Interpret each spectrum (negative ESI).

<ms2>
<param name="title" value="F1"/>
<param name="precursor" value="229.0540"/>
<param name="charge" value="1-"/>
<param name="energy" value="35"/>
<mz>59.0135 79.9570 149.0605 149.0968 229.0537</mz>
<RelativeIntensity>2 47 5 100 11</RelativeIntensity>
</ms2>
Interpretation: Likely formula C10H14O4S ([M-H]-, ion C10H13O4S-). Class: Organic sulfuric acids and derivatives. Confidence 0.99. Eluted at 48 s.
Structure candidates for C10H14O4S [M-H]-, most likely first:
  10% thymol sulfate, Cc1ccc(C(C)C)c(OS(=O)(=O)O)c1
  9% (2-methyl-5-propan-2-ylphenyl) hydrogen sulfate, Cc1ccc(C(C)C)cc1OS(=O)(=O)O
  81% something else
Peaks:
  149.0605 C9H9O2- loss of CH4O2S
  149.0968 C10H13O- loss of SO3
  229.0537 C10H13O4S- precursor

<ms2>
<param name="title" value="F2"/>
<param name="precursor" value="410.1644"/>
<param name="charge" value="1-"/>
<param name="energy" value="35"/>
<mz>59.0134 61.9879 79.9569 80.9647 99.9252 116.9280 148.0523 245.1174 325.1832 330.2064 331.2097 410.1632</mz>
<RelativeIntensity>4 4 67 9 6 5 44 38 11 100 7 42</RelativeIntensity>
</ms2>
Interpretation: C20H28NO6S- fits the precursor and fragments; [M-H]- of C20H29NO6S. Structure not assigned. Eluted at 48 s.
Peaks:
  59.0134 C2H3O2-
  80.9647 HO3S-
  148.0523 C9H8O2-•
  245.1174 C15H17O3-
  330.2064 C20H28NO3- loss of SO3
  410.1632 C20H28NO6S- precursor

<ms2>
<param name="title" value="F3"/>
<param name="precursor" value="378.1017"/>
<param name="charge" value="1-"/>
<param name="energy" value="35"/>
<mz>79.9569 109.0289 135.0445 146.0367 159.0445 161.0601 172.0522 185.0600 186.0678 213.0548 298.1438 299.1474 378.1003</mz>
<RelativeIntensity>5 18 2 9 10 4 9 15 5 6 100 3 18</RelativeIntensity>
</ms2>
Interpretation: Likely formula C18H21NO6S ([M-H]-, ion C18H20NO6S-). Confidence 0.95. Eluted at 50 s.
Peaks:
  109.0289 C6H5O2-
  159.0445 C10H7O2-
  185.0600 C12H9O2-
  213.0548 C13H9O3-
  298.1438 C18H20NO3- loss of SO3
  378.1003 C18H20NO6S- precursor

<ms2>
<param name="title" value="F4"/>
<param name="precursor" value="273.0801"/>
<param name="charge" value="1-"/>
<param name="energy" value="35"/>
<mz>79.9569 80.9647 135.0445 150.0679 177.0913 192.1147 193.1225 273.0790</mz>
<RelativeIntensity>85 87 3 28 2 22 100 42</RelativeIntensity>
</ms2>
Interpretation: Likely formula C12H18O5S ([M-H]-, ion C12H17O5S-). Class: Organic sulfuric acids and derivatives. Confidence 1.00. Eluted at 50 s.
Structure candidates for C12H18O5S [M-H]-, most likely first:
  9% [4-hydroxy-3,5-di(propan-2-yl)phenyl] hydrogen sulfate, CC(C)c1cc(OS(=O)(=O)O)cc(C(C)C)c1O
  5% CC(C)c1cc(OS(=O)(=O)O)c(C(C)C)cc1O (in silico)
  3% CC(C)c1cc(O)cc(C(C)C)c1OS(=O)(=O)O (in silico)
  83% something else
Peaks:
  80.9647 HO3S-
  150.0679 C9H10O2-•
  192.1147 C12H16O2-•
  193.1225 C12H17O2- loss of SO3
  273.0790 C12H17O5S- precursor

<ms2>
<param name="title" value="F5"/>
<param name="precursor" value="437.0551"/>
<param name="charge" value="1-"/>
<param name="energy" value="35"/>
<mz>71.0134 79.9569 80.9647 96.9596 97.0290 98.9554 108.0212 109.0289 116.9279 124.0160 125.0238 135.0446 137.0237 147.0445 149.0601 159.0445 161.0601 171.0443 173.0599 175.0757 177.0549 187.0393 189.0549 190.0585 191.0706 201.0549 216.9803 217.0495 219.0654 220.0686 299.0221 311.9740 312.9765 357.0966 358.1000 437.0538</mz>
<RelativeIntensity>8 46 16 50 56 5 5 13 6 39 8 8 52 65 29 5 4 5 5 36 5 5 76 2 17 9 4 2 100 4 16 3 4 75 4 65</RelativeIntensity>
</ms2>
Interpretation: Likely formula C19H18O10S ([M-H]-, ion C19H17O10S-). Confidence 0.99. Eluted at 48 s.
Peaks:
  71.0134 C3H3O2-
  80.9647 HO3S-
  96.9596 HO4S-
  97.0290 C5H5O2-
  109.0289 C6H5O2-
  124.0160 C6H4O3-•
  125.0238 C6H5O3-
  135.0446 C8H7O2-
  137.0237 C7H5O3-
  147.0445 C9H7O2-
  149.0601 C9H9O2-
  159.0445 C10H7O2-
  161.0601 C10H9O2-
  171.0443 C11H7O2-
  173.0599 C11H9O2-
  175.0757 C11H11O2-
  177.0549 C10H9O3-
  187.0393 C11H7O3-
  189.0549 C11H9O3-
  191.0706 C11H11O3-
  201.0549 C12H9O3-
  219.0654 C12H11O4-
  299.0221 C12H11O7S-
  357.0966 C19H17O7- loss of SO3
  437.0538 C19H17O10S- precursor

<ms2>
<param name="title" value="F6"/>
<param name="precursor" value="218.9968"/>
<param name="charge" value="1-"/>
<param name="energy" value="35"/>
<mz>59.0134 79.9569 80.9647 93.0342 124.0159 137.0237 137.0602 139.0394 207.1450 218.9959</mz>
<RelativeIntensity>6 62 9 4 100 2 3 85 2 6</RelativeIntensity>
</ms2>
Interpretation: Likely formula C7H8O6S ([M-H]-, ion C7H7O6S-). Class: Organic sulfuric acids and derivatives. Confidence 0.99. Eluted at 48 s.
Structure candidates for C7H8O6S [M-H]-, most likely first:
  16% (4-hydroxy-2-methoxyphenyl) hydrogen sulfate, COc1cc(O)ccc1OS(=O)(=O)O
  7% COc1cc(OS(=O)(=O)O)ccc1O (in silico)
  6% 2-methylpyrogallol sulfate, COc1c(O)cccc1OS(=O)(=O)O
  71% something else
Peaks:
  59.0134 C2H3O2-
  80.9647 HO3S-
  124.0159 C6H4O3-•
  139.0394 C7H7O3- loss of SO3
  218.9959 C7H7O6S- precursor

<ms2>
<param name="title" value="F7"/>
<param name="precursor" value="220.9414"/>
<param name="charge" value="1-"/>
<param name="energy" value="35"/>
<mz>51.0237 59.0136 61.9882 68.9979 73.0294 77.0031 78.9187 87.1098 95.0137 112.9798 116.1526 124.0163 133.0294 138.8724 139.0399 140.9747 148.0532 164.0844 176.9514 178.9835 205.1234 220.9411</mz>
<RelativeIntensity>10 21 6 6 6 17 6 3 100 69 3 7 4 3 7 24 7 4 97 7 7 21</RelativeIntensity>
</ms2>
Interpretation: Likely formula C7H4Cl2O4 ([M-H]-, ion C7H3Cl2O4-). Class: Benzene and substituted derivatives. Confidence 1.00. Eluted at 47 s.
Structure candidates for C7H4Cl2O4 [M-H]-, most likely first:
  20% 3,5-dichloro-2,6-dihydroxybenzoic acid, O=C(O)c1c(O)c(Cl)cc(Cl)c1O
  7% 3,5-dichloro-2,4-dihydroxybenzoic acid, O=C(O)c1cc(Cl)c(O)c(Cl)c1O
  4% 3,4-dichloro-2,5-dihydroxybenzoic acid, O=C(O)c1cc(O)c(Cl)c(Cl)c1O
  69% something else
Peaks:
  51.0237 C4H3-
  68.9979 C3HO2-
  95.0137 C5H3O2-
  112.9798 C5H2ClO-
  176.9514 C6H3Cl2O2- loss of CO2
  220.9411 C7H3Cl2O4- precursor

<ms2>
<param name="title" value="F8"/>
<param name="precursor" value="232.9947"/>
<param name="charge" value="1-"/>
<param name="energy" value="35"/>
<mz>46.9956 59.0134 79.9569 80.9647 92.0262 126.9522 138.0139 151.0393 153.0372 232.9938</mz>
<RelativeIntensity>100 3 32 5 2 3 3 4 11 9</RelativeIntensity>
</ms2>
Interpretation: Likely formula C8H10O4S2 ([M-H]-, ion C8H9O4S2-). Class: Organic sulfuric acids and derivatives. Confidence 0.99. Eluted at 51 s.
Structure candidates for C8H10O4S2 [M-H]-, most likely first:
  6% CSCc1ccc(OS(=O)(=O)O)cc1 (in silico)
  6% CSCc1ccccc1OS(=O)(=O)O (in silico)
  88% something else
Peaks:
  46.9956 CH3S-
  80.9647 HO3S-
  151.0393 C8H7O3- loss of H2OS2
  153.0372 C8H9OS- loss of SO3
  232.9938 C8H9O4S2- precursor

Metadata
Source: Homo sapiens
MS platform: Thermo Orbitrap Fusion Lumos Tribrid
Time: day 28 after CAR T infusion
Material: bone marrow serum
Treatment: CD19 CAR T cell therapy
Clinical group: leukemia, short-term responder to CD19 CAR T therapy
Method: HILIC negative
Sample metadata: sample source: Bone marrow serum
Title: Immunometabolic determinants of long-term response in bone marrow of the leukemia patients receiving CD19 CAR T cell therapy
